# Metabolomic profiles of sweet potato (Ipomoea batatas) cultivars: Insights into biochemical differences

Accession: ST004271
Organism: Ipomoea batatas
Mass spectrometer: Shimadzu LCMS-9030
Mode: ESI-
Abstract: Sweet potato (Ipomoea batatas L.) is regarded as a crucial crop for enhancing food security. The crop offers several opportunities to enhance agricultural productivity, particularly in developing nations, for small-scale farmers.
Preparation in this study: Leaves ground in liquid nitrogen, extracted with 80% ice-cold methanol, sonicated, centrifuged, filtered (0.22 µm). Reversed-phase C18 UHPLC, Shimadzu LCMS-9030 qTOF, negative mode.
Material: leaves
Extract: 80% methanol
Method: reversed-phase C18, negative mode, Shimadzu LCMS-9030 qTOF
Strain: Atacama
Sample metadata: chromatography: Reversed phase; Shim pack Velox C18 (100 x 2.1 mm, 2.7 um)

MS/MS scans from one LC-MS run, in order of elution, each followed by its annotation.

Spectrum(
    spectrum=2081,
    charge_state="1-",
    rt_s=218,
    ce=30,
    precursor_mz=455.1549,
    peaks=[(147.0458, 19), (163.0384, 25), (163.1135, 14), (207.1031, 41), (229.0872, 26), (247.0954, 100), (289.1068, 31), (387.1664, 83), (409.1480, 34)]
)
Composition C19H28NaO11-; not identified further. Another ion of the same compound would help confirm this. Confidence 0.98.
Peak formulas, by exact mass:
  147.0458 = C9H7O2-
  163.1135 = C11H15O-
  207.1031 = C12H15O3-
  229.0872 = C14H13O3-
  247.0954 = C12H16NaO4-
  387.1664 = C18H27O9-
  409.1480 = C18H26NaO9-

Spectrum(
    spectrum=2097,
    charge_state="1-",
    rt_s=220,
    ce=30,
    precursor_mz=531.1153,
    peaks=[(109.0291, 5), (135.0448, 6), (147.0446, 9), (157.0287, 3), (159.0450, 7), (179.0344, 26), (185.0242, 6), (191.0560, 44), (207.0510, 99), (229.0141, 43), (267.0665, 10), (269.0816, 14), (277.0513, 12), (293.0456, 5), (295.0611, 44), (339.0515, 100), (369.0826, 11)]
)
Likely formula C25H24O13 ([M-H]-, ion C25H23O13-). Confidence 1.00.
Possible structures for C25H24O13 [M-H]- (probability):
  0.33 O=C(O)CC1OCC(O)C(O)C1OC(=O)C1=Cc2cc(O)c(O)cc2C(c2ccc(O)c(O)c2)C1C(=O)O
  0.67 something else
Peak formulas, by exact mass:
  109.0291 = C6H5O2-
  135.0448 = C8H7O2-
  147.0446 = C9H7O2-
  159.0450 = C10H7O2-
  179.0344 = C9H7O4-
  191.0560 = C7H11O6-
  207.0510 = C7H11O7-
  267.0665 = C16H11O4-
  269.0816 = C16H13O4-
  277.0513 = C17H9O4-
  293.0456 = C17H9O5-
  295.0611 = C17H11O5-
  339.0515 = C18H11O7-
  369.0826 = C16H17O10-

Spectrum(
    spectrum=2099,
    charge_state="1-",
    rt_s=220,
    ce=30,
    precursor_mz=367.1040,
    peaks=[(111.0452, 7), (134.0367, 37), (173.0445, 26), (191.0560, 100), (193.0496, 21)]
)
Tentative: 3-O-Feruloylquinic acid (C17H20O9, [M-H]-), COc1cc(C=CC(=O)OC2CC(O)(C(=O)O)CC(O)C2O)ccc1O, or a close isomer. Could also be 4-Feruloylquinic acid (COc1cc(C=CC(=O)OC2C(O)CC(O)(C(=O)O)CC2O)ccc1O).
Peak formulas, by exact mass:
  111.0452 = C6H7O2-
  134.0367 = C8H6O2-•
  173.0445 = C7H9O5-
  191.0560 = C7H11O6-
  193.0496 = C10H9O4-

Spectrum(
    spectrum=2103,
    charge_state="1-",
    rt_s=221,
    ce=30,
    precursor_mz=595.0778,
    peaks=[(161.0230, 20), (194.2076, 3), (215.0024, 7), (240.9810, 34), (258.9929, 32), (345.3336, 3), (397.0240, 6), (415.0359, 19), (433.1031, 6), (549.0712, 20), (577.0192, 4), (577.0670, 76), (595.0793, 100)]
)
The ion is best explained as C21H14F3N8O10-.
Peak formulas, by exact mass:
  549.0712 = C20H12F3N8O8-
  577.0670 = C21H12F3N8O9-
  595.0793 = C21H14F3N8O10- precursor

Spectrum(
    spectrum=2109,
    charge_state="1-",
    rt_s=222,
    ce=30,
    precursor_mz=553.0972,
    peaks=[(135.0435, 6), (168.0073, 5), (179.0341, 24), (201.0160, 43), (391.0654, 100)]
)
Likely formula C25H24O13 ([M+Na-2H]-, ion C25H22NaO13-). Another ion of the same compound would help confirm this. Confidence 0.93.
Peak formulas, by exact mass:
  135.0435 = C6H8NaO2-
  179.0341 = C9H7O4-
  201.0160 = C9H6NaO4-
